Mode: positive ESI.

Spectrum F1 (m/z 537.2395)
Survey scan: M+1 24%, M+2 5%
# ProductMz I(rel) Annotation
66.9954 0.10
70.0655 0.20 C4H8N+
84.0447 0.16 C4H6NO+
86.0966 0.45 C5H12N+
101.0714 0.15 C4H9N2O+
106.9567 0.11
128.1071 0.67 C7H14NO+
130.0497 0.52 C5H8NO3+
147.0763 1.00 C5H11N2O3+
227.0684 0.11 C12H9N3O2+•
245.0765 0.11 C9H13N2O6+
262.1019 0.14
292.9471 0.10
375.1875 0.36 C15H27N4O7+
417.1972 0.42
483.2094 0.20 C21H31N4O9+
501.2213 0.13
537.2424 0.28 C21H37N4O12+ precursor
Assignment: C21H37N4O12+; most likely C21H36N4O12 as [M+H]+. No structure assigned. Estimated probability 0.93. Retention 258 s. Collision energy 30.

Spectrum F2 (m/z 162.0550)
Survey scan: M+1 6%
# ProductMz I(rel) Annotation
57.0704 0.01
80.9452 0.02
98.9555 0.01
106.0654 0.01
116.0496 0.02 C8H6N+
116.9658 0.03
130.0999 0.01
134.0599 0.04 C8H8NO+
138.9858 0.02
139.9818 0.09
144.0442 0.18 C9H6NO+
145.0476 0.01
162.0547 1.00 C9H8NO2+ precursor
Assignment: Ion formula C9H8NO2+; adduct and structure open. May be an in-source fragment. Estimated probability 0.98. Retention 230 s. Collision energy 30.

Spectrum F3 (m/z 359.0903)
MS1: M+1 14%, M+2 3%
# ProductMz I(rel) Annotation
70.0656 0.35 C4H8N+
84.0446 0.03
84.0808 0.08 C5H10N+
86.0965 0.03
116.0705 1.00 C5H10NO2+
117.0737 0.03
129.1024 0.08 C6H13N2O+
136.0755 0.21 C8H10NO+
150.0911 0.04 C9H12NO+
216.0324 0.13 C8H10NO4S+
279.1342 0.03
359.0909 0.30 C14H19N2O7S+ precursor
Assignment: C14H19N2O7S+; most likely C14H18N2O7S as [M+H]+. No structure assigned. Likely class: Carboxylic acids and derivatives. Estimated probability 0.99. Retention 240 s. Collision energy 30.
Ranked candidates for C14H18N2O7S [M+H]+: NC(Cc1ccc(OS(=O)(=O)O)cc1)C(=O)N1CCCC1C(=O)O (in silico) (21%) | something else (79%)

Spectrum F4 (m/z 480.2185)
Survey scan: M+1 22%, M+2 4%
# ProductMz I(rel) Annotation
86.0965 0.37 C5H12N+
96.0443 0.18 C5H6NO+
128.1067 0.15 C7H14NO+
164.1069 0.32 C10H14NO+
194.1178 0.08 C11H16NO2+
212.1281 0.14 C11H18NO3+
230.1388 0.28 C11H20NO4+
279.1340 0.20
283.0923 0.17
307.1283 0.14
319.1288 0.08 C16H19N2O5+
360.1759 0.08 C15H26N3O7+
396.1761 1.00 C18H26N3O7+
408.1758 0.15 C19H26N3O7+
426.1861 0.23 C19H28N3O8+
444.1965 0.11 C19H30N3O9+
462.2080 0.22 C19H32N3O10+
480.2201 0.22 C19H34N3O11+ precursor
Assignment: C19H34N3O11+; most likely C19H33N3O11 as [M+H]+. No structure assigned. Estimated probability 0.90. Retention 237 s. Collision energy 30.

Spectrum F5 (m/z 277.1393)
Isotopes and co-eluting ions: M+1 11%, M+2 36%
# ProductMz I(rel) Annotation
60.0451 0.04 C2H6NO+
68.9119 0.03
70.0655 0.03
72.0448 0.38 C3H6NO+
72.0814 0.03
84.0446 0.04 C4H6NO+
84.0810 0.06 C5H10N+
86.0965 0.18 C5H12N+
88.0394 0.06 C3H6NO2+
118.0497 1.00 C4H8NO3+
120.0812 0.06 C8H10N+
132.1018 0.10 C6H14NO2+
144.0807 0.09 C10H10N+
166.0858 0.03
185.9291 0.03
231.1337 0.22 C10H19N2O4+
235.1687 0.07
277.1380 0.13 C11H21N2O6+ precursor
Assignment: C11H21N2O6+; most likely C11H20N2O6 as [M+H]+. No structure assigned. Likely class: Carboxylic acids and derivatives. Estimated probability 1.00. Retention 244 s. Collision energy 30.

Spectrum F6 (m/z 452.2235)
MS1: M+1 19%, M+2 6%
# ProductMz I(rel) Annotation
60.0449 0.16 C2H6NO+
86.0964 0.79 C5H12N+
102.0550 0.36 C4H8NO2+
128.1069 0.13 C7H14NO+
173.1283 1.00 C8H17N2O2+
197.1282 0.29 C10H17N2O2+
201.1229 0.53 C9H17N2O3+
203.1399 0.13
215.1393 0.49 C10H19N2O3+
225.1236 0.19 C11H17N2O3+
243.1341 0.24 C11H19N2O4+
290.1713 0.30 C12H24N3O5+
299.1597 0.17 C14H23N2O5+
314.1696 0.12 C14H24N3O5+
332.1799 0.45 C14H26N3O6+
368.1817 0.11 C17H26N3O6+
416.2006 0.13 C18H30N3O8+
452.2241 0.22 C18H34N3O10+ precursor
Assignment: C18H34N3O10+; most likely C18H33N3O10 as [M+H]+. No structure assigned. Estimated probability 0.95. Retention 237 s. Collision energy 30.

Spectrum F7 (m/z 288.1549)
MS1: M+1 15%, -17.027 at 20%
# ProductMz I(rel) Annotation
70.9199 0.04
72.0811 0.43 C4H10N+
86.0599 0.13 C4H8NO+
86.0963 0.12 C5H12N+
114.0912 1.00 C6H12NO+
116.0705 0.08 C5H10NO2+
135.1408 0.04
147.0763 0.06 C5H11N2O3+
157.1331 0.07 C8H17N2O+
167.1178 0.04 C9H15N2O+
171.1491 0.05 C9H19N2O+
185.1276 0.28 C9H17N2O2+
189.0869 0.08 C7H13N2O4+
195.1125 0.08 C10H15N2O2+
213.1230 0.17 C10H17N2O3+
237.2333 0.04
267.2161 0.05
288.1549 0.09 C12H22N3O5+ precursor
Assignment: Ion formula C12H22N3O5+; adduct and structure open. Estimated probability 1.00. Retention 151 s. Collision energy 30.

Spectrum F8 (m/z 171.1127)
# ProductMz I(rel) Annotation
55.0547 0.09 C4H7+
57.0704 0.03
69.0702 0.23 C5H9+
72.0447 0.71 C3H6NO+
75.0557 0.12 C2H7N2O+
83.0856 0.23 C6H11+
86.0964 0.66 C5H12N+
87.0998 0.02
89.0709 1.00 C3H9N2O+
90.0742 0.03
107.0855 0.02
125.1321 0.04
125.9613 0.02
130.9664 0.04
143.1176 0.19 C7H15N2O+
148.9767 0.09
Assignment: Ion formula C8H15N2O2+; adduct and structure open. Estimated probability 1.00. Retention 191 s. Collision energy 30.

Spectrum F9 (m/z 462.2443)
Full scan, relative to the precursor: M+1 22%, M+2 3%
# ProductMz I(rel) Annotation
70.0656 0.21 C4H8N+
86.0965 0.14 C5H12N+
98.0963 0.10 C6H12N+
164.1068 0.26 C10H14NO+
187.1074 0.26 C8H15N2O3+
194.1174 0.18 C11H16NO2+
212.1279 0.26 C11H18NO3+
230.1387 1.00 C11H20NO4+
235.1441 0.11 C13H19N2O2+
248.1492 0.10 C11H22NO5+
261.1595 0.16
309.1810 0.11 C16H25N2O4+
313.1389 0.09 C14H21N2O6+
378.2020 0.68 C19H28N3O5+
408.2126 0.18 C20H30N3O6+
426.2229 0.90 C20H32N3O7+
444.2337 0.30 C20H34N3O8+
462.2442 0.56 C20H36N3O9+ precursor
Assignment: C20H36N3O9+; most likely C20H35N3O9 as [M+H]+. No structure assigned. Likely class: Carboxylic acids and derivatives. Estimated probability 0.94. Retention 251 s. Collision energy 30.
Ranked candidates for C20H35N3O9 [M+H]+: CCC(C)C(NCC(=O)C(O)C(O)C(O)CO)C(=O)N1CCCC1C(=O)NC(C)C(=O)O (in silico) (9%) | CC(C)CC(NCC(=O)C(O)C(O)C(O)CO)C(=O)N1CCCC1C(=O)NC(C)C(=O)O (in silico) (9%) | something else (82%)

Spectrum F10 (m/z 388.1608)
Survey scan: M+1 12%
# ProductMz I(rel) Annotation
83.0604 0.06 C4H7N2+
95.0600 0.08 C5H7N2+
107.0489 0.04 C7H7O+
110.0711 0.81 C5H8N3+
134.0598 0.07 C8H8NO+
137.0818 0.05 C6H9N4+
139.0736 0.03
205.0719 0.09 C9H9N4O2+
226.0971 0.32 C13H12N3O+
244.1075 0.03
254.0922 0.10 C14H12N3O2+
271.1183 0.13 C14H15N4O2+
297.1342 0.09 C16H17N4O2+
299.1132 0.12 C15H15N4O3+
343.1396 0.45 C17H19N4O4+
344.1429 0.04
371.1335 0.03
388.1607 1.00 C18H22N5O5+ precursor
Assignment: Ion formula C18H22N5O5+; adduct and structure open. Estimated probability 0.96. Retention 271 s. Collision energy 30.

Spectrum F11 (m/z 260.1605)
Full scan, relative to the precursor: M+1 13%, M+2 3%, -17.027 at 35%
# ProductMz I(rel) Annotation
72.0812 0.06 C4H10N+
83.0606 0.38 C4H7N2+
84.0444 0.64 C4H6NO+
86.0965 0.75 C5H12N+
101.0712 0.09 C4H9N2O+
102.0551 0.08 C4H8NO2+
129.0659 0.18 C5H9N2O2+
132.1017 0.35 C6H14NO2+
144.1018 0.55 C7H14NO2+
157.1342 0.07 C8H17N2O+
196.1447 0.18 C10H18N3O+
197.1282 0.87 C10H17N2O2+
219.1506 0.06
225.1231 0.09 C11H17N2O3+
242.1496 1.00 C11H20N3O3+
243.1332 0.48 C11H19N2O4+
243.1540 0.06
260.1604 0.06 C11H22N3O4+ precursor
Assignment: C11H22N3O4+; most likely C11H21N3O4 as [M+H]+. No structure assigned. Likely class: Carboxylic acids and derivatives. Estimated probability 0.97. Retention 172 s. Collision energy 30.
Ranked candidates for C11H21N3O4 [M+H]+: Gln-Ile, CCC(C)C(NC(=O)C(N)CCC(N)=O)C(=O)O (10%) | Gln-Leu, CC(C)CC(NC(=O)C(N)CCC(N)=O)C(=O)O (6%) | something else (84%)

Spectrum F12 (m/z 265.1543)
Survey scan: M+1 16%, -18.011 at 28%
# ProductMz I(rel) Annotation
69.0699 0.07 C5H9+
70.0657 0.15 C4H8N+
73.8998 0.08
80.0795 0.07
84.0808 0.10 C5H10N+
91.0540 0.08 C7H7+
100.0758 0.16 C5H10NO+
109.1009 0.07 C8H13+
109.8730 0.08
116.0707 0.09 C5H10NO2+
120.0808 1.00 C8H10N+
149.0320 0.21
150.0777 0.19 C8H10N2O+•
159.8979 0.07
166.0865 0.38 C9H12NO2+
168.8714 0.07
176.0157 0.28
238.0163 0.19
Assignment: C14H21N2O3+; most likely C14H20N2O3 as [M+H]+. No structure assigned. Likely class: Carboxylic acids and derivatives. Estimated probability 0.94. Retention 149 s. Collision energy 30.
Ranked candidates for C14H20N2O3 [M+H]+: 2-(4-aminopentanoylamino)-3-phenylpropanoic acid, CC(N)CCC(=O)NC(Cc1ccccc1)C(=O)O (14%) | 2-(5-aminopentanoylamino)-3-phenylpropanoic acid, NCCCCC(=O)NC(Cc1ccccc1)C(=O)O (14%) | 2-[(4-amino-2-methylbutanoyl)amino]-3-phenylpropanoic acid, CC(CCN)C(=O)NC(Cc1ccccc1)C(=O)O (4%) | something else (68%)

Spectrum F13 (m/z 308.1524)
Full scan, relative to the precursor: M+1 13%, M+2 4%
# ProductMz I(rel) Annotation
81.0700 0.12 C6H9+
93.0697 0.69 C7H9+
95.0852 0.10 C7H11+
107.0853 0.25 C8H11+
111.0802 0.12 C7H11O+
121.1010 0.13 C9H13+
122.0268 0.45 C3H8NO2S+
123.1166 0.13 C9H15+
125.0417 0.68 C7H9S+
133.1010 0.19 C10H13+
151.1116 0.27 C10H15O+
169.1220 1.00 C10H17O2+
214.0892 0.10 C10H16NO2S+
254.1201 0.16 C13H20NO2S+
255.1043 0.21 C13H19O3S+
272.1308 0.50 C13H22NO3S+
290.1418 0.39 C13H24NO4S+
308.1529 0.15 C13H26NO5S+ precursor
Assignment: C13H26NO5S+; most likely C13H25NO5S as [M+H]+. No structure assigned. Estimated probability 0.87. Retention 125 s. Collision energy 30.

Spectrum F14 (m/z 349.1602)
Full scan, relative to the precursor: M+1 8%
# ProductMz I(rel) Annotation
72.0812 0.19 C4H10N+
81.0337 0.06 C5H5O+
84.0808 0.58 C5H10N+
85.0286 0.12 C4H5O2+
101.0990 0.06
103.0389 0.11 C4H7O3+
130.0861 1.00 C6H12NO2+
132.1700 0.05
201.1240 0.13 C9H17N2O3+
214.1069 0.19 C10H16NO4+
232.1176 0.85 C10H18NO5+
247.1273 0.05
331.1500 0.09 C14H23N2O7+
349.1610 0.51 C14H25N2O8+ precursor
Assignment: Ion formula probably C14H25N2O8+. Estimated probability 0.65. Retention 122 s. Collision energy 30.

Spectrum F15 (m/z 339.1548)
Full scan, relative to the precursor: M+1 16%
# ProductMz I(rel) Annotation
72.0812 0.03
84.0808 0.25 C5H10N+
86.0966 0.02
130.0860 1.00 C6H12NO2+
131.0891 0.02
194.0812 0.06 C10H12NO3+
293.1489 0.02
339.1551 0.18 C16H23N2O6+ precursor
Assignment: C16H23N2O6+; most likely C16H22N2O6 as [M+H]+. No structure assigned. Likely class: Carboxylic acids and derivatives. Estimated probability 0.98. Retention 247 s. Collision energy 30.

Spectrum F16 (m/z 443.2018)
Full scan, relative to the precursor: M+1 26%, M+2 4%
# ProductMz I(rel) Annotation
72.0811 0.33 C4H10N+
96.0443 0.07 C5H6NO+
114.0911 0.06 C6H12NO+
136.0757 0.06 C8H10NO+
150.0912 0.62 C9H12NO+
180.1015 0.09 C10H14NO2+
182.0808 0.08 C9H12NO3+
182.1174 0.09 C10H16NO2+
198.1127 0.15 C10H16NO3+
216.1230 0.20 C10H18NO4+
260.0919 0.15
281.1499 0.10 C14H21N2O4+
359.1597 1.00 C19H23N2O5+
360.1642 0.09
389.1703 0.13 C20H25N2O6+
407.1805 0.61 C20H27N2O7+
425.1902 0.27 C20H29N2O8+
443.2021 0.21 C20H31N2O9+ precursor
Assignment: C20H31N2O9+; most likely C20H30N2O9 as [M+H]+. No structure assigned. Likely class: Carboxylic acids and derivatives. Estimated probability 0.84. Retention 222 s. Collision energy 30.
Ranked candidates for C20H30N2O9 [M+H]+: CC(C)C(NCC1(O)OCC(O)C(O)C1O)C(=O)NC(Cc1ccc(O)cc1)C(=O)O (10%) | CC(C)C(NCC(=O)C(O)C(O)C(O)CO)C(=O)NC(Cc1ccc(O)cc1)C(=O)O (in silico) (6%) | something else (84%)

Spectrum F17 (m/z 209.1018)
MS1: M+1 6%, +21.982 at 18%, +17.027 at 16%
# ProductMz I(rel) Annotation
59.0497 0.33 C3H7O+
71.0338 0.07
75.8766 0.07
77.0599 0.14 C3H9O2+
84.0809 0.11
87.0440 0.93 C4H7O2+
89.0595 0.61 C4H9O2+
98.0294 0.07
103.0388 1.00 C4H7O3+
103.0751 0.21 C5H11O2+
148.1117 0.27
161.0865 0.07
162.0547 0.10
163.0588 0.52
163.0962 0.46 C7H15O4+
Assignment: Ion C8H17O6+; neutral C8H16O6, RDBE 1; structure open. Retention 199 s. Collision energy 30.

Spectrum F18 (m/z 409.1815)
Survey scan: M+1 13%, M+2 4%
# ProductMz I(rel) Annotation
81.0334 0.08 C5H5O+
84.0808 0.12 C5H10N+
86.0964 0.21 C5H12N+
96.0442 0.36 C5H6NO+
120.0804 0.14 C8H10N+
122.0600 0.07 C7H8NO+
129.1022 0.06 C6H13N2O+
132.1014 0.08 C6H14NO2+
147.1125 0.10 C6H15N2O2+
150.0557 0.08 C8H8NO2+
166.0862 0.12 C9H12NO2+
210.1120 0.08 C11H16NO3+
247.1283 0.07 C10H19N2O5+
279.1339 0.08 C14H19N2O4+
325.1395 1.00 C15H21N2O6+
355.1500 0.14 C16H23N2O7+
373.1601 0.32 C16H25N2O8+
391.1667 0.08
Assignment: C16H29N2O10+; most likely C16H28N2O10 as [M+H]+. No structure assigned. Estimated probability 0.94. Retention 254 s. Collision energy 30.
Ranked candidates for C16H28N2O10 [M+H]+: N-(1-deoxyfructos-1-yl)-isoleucyl-aspartate, CCC(C)C(NCC1(O)OCC(O)C(O)C1O)C(=O)NC(CC(=O)O)C(=O)O (11%) | CC(C)CC(NC(=O)C(CC(=O)O)NCC(=O)C(O)C(O)C(O)CO)C(=O)O (in silico) (7%) | something else (82%)

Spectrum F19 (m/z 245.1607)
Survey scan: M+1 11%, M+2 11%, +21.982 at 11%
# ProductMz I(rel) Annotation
70.0655 0.22 C4H8N+
71.0493 0.06 C4H7O+
72.0812 0.06 C4H10N+
84.0808 0.09 C5H10N+
86.0965 0.45 C5H12N+
112.0866 0.07 C5H10N3+
113.0347 0.05 C4H5N2O2+
115.0863 0.12 C5H11N2O+
116.0706 0.22 C5H10NO2+
128.1068 0.09 C7H14NO+
130.0975 0.04 C5H12N3O+
132.0655 0.63 C5H10NO3+
158.0925 0.29 C6H12N3O2+
175.1187 0.22 C6H15N4O2+
185.1283 0.15 C9H17N2O2+
186.1125 0.27 C9H16NO3+
228.1356 0.18
245.1615 1.00 C10H21N4O3+ precursor
Assignment: C10H21N4O3+; most likely C10H20N4O3 as [M+H]+. No structure assigned. Likely class: Carboxylic acids and derivatives. Estimated probability 0.85. Retention 120 s. Collision energy 30.

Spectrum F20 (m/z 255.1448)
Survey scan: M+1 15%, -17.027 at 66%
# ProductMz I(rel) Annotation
69.0339 0.05 C4H5O+
70.0655 0.34 C4H8N+
85.0284 0.03
98.0600 0.04 C5H8NO+
98.9842 0.03
110.0713 0.08 C5H8N3+
116.0704 0.12 C5H10NO2+
125.0707 0.04 C6H9N2O+
127.0387 0.04
166.0608 0.03
167.1175 0.09 C9H15N2O+
178.0967 0.03
195.1124 1.00 C10H15N2O2+
196.1161 0.04
234.1237 0.04
238.1183 1.00 C11H16N3O3+
239.1209 0.03
251.1503 0.06
Assignment: C11H19N4O3+; most likely C11H18N4O3 as [M+H]+. No structure assigned. Estimated probability 0.79. Retention 163 s. Collision energy 30.
Ranked candidates for C11H18N4O3 [M+H]+: NC(=O)NCCCC1NC(=O)C2CCCN2C1=O (in silico) (20%) | something else (80%)

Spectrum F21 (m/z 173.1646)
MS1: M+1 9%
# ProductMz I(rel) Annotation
69.0702 0.02
71.0495 0.09 C4H7O+
86.0964 1.00 C5H12N+
87.0999 0.02
88.0759 0.02
100.0756 0.09 C5H10NO+
103.1228 0.07 C5H15N2+
127.0702 0.02
132.0807 0.03
156.1382 0.37 C9H18NO+
173.1646 0.40 C9H21N2O+ precursor
Assignment: C9H21N2O+; most likely C9H20N2O as [M+H]+. No structure assigned. Likely class: Carboximidic acids and derivatives. Estimated probability 0.99. Retention 151 s. Collision energy 30.
Ranked candidates for C9H20N2O [M+H]+: N-(5-aminopentyl)butanamide, CCCC(=O)NCCCCCN (in silico) (11%) | N-(5-aminopentyl)-2-methylpropanamide, CC(C)C(=O)NCCCCCN (5%) | something else (84%)

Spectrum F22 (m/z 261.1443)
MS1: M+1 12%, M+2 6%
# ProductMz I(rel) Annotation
56.0500 0.17 C3H6N+
68.0738 0.03
68.0778 0.04
74.0603 0.04 C3H8NO+
86.0964 0.15 C5H12N+
102.0547 1.00 C4H8NO2+
132.1009 0.06 C6H14NO2+
144.1018 0.02
215.1384 0.06 C10H19N2O3+
Assignment: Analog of Thr-Ile (CCC(C)C(NC(=O)C(N)C(C)O)C(=O)O); mass difference +27.9949, +CO. (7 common, 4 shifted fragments) Formula C11H20N2O5, [M+H]+. The formula is firmer than the structure. Retention 256 s. Collision energy 30.

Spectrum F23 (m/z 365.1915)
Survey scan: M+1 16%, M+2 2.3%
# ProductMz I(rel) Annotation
86.0602 0.04
86.0966 0.07 C5H12N+
122.0598 0.24 C7H8NO+
132.1019 0.08 C6H14NO2+
154.0860 0.06 C8H12NO2+
164.1066 0.05 C10H14NO+
170.0810 0.10 C8H12NO3+
188.0915 0.09 C8H14NO4+
203.1390 0.10 C9H19N2O3+
210.1125 0.10
235.1439 0.10 C13H19N2O2+
281.1495 1.00 C14H21N2O4+
282.1530 0.04
311.1606 0.12 C15H23N2O5+
329.1360 0.04
329.1709 0.49 C15H25N2O6+
347.1803 0.13 C15H27N2O7+
365.1923 0.14 C15H29N2O8+ precursor
Assignment: C15H29N2O8+; most likely C15H28N2O8 as [M+H]+. No structure assigned. Likely class: Carboxylic acids and derivatives. Estimated probability 0.97. Retention 240 s. Collision energy 30.

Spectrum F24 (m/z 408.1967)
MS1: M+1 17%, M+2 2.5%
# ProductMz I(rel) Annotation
72.0811 0.52 C4H10N+
86.0965 0.11 C5H12N+
114.0912 1.00 C6H12NO+
143.1177 0.14 C7H15N2O+
147.0762 0.16 C5H11N2O3+
157.1338 0.07 C8H17N2O+
167.1180 0.07 C9H15N2O+
171.1127 0.18 C8H15N2O2+
185.1282 0.33 C9H17N2O2+
189.0867 0.09 C7H13N2O4+
195.1124 0.22 C10H15N2O2+
213.1230 0.31 C10H17N2O3+
216.1229 0.09 C10H18NO4+
246.1447 0.19 C10H20N3O4+
269.1490 0.07 C13H21N2O4+
288.1551 0.80 C12H22N3O5+
324.1548 0.12 C15H22N3O5+
408.1979 0.19 C16H30N3O9+ precursor
Assignment: C16H30N3O9+; most likely C16H29N3O9 as [M+H]+. No structure assigned. Estimated probability 0.91. Retention 148 s. Collision energy 30.

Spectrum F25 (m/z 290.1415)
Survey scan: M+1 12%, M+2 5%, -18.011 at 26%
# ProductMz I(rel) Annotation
81.0699 0.13 C6H9+
93.0698 0.85 C7H9+
95.0853 0.13 C7H11+
105.0696 0.10 C8H9+
107.0853 0.13 C8H11+
111.0803 0.10 C7H11O+
121.1009 0.16 C9H13+
122.0269 0.39 C3H8NO2S+
123.1167 0.19 C9H15+
125.0417 0.77 C7H9S+
133.1010 0.11 C10H13+
151.1118 0.26 C10H15O+
169.1220 1.00 C10H17O2+
214.0892 0.16 C10H16NO2S+
254.1199 0.16 C13H20NO2S+
255.1044 0.26 C13H19O3S+
272.1314 0.29 C13H22NO3S+
290.1426 0.33 C13H24NO4S+ precursor
Assignment: Ion formula C13H24NO4S+; adduct and structure open. Likely class: Carboxylic acids and derivatives. Estimated probability 0.97. Retention 128 s. Collision energy 30.

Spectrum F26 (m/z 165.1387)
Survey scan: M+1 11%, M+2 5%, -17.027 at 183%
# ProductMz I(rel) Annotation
59.0497 0.04
82.0652 0.05 C5H8N+
82.9423 0.02
84.0808 0.14 C5H10N+
96.0808 0.03
116.9660 0.02
120.0805 0.33 C8H10N+
123.0438 0.05
137.0595 0.03
141.9789 0.06
142.9668 0.12
142.9767 0.03
148.1118 1.00 C10H14N+
149.1152 0.05
165.1385 0.07 C10H17N2+ precursor
Assignment: Ion formula C10H17N2+; adduct and structure open. Estimated probability 1.00. Retention 246 s. Collision energy 30.

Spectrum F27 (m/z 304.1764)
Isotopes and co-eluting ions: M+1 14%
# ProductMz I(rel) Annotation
70.0655 0.09 C4H8N+
72.0813 0.20 C4H10N+
84.0809 0.10 C5H10N+
86.0964 0.25 C5H12N+
98.0599 0.16 C5H8NO+
111.1168 0.06 C8H15+
120.0805 0.11 C8H10N+
130.0648 0.07 C9H8N+
132.1020 0.09 C6H14NO2+
146.0445 0.08
159.1125 0.47 C7H15N2O2+
172.0393 0.09 C10H6NO2+
187.1072 0.23
200.1071 0.06 C13H14NO+
217.1340 0.18 C13H17N2O+
245.1287 0.58 C14H17N2O2+
287.1494 0.11 C15H19N4O2+
304.1767 1.00 C15H22N5O2+ precursor
Assignment: C15H22N5O2+; most likely C15H21N5O2 as [M+H]+. No structure assigned. Estimated probability 0.82. Retention 257 s. Collision energy 30.
Ranked candidates for C15H21N5O2 [M+H]+: N=C(N)NCCCC1NC(=O)C(Cc2ccccc2)NC1=O (48%) | something else (52%)

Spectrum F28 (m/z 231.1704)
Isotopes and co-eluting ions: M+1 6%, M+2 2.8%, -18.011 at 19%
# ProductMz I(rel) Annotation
55.0548 0.03 C4H7+
72.0811 1.00 C4H10N+
86.0965 0.39 C5H12N+
117.9824 0.03
132.1017 0.06 C6H14NO2+
174.1278 0.17
185.1650 0.03 C10H21N2O+
186.0220 0.07
231.1700 0.08 C11H23N2O3+ precursor
Assignment: Level 2: ValylIsoleucine | C11H22N2O3 | [M+H]+ | CCC(C)C(NC(=O)C(N)C(C)C)C(=O)O A positional isomer or stereoisomer could give the same spectrum. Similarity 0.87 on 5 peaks. Retention 195 s. Collision energy 30.

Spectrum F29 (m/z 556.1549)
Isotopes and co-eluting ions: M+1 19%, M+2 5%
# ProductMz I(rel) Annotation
81.0337 0.13 C5H5O+
127.0500 0.03
136.0616 1.00 C5H6N5+
225.0865 0.02
556.1519 0.03 C20H27N7O10P+ precursor
Assignment: Ion formula C20H27N7O10P+; adduct and structure open. Estimated probability 0.97. Retention 235 s. Collision energy 30.

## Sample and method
MS platform: Thermo Scientific Q Exactive Plus
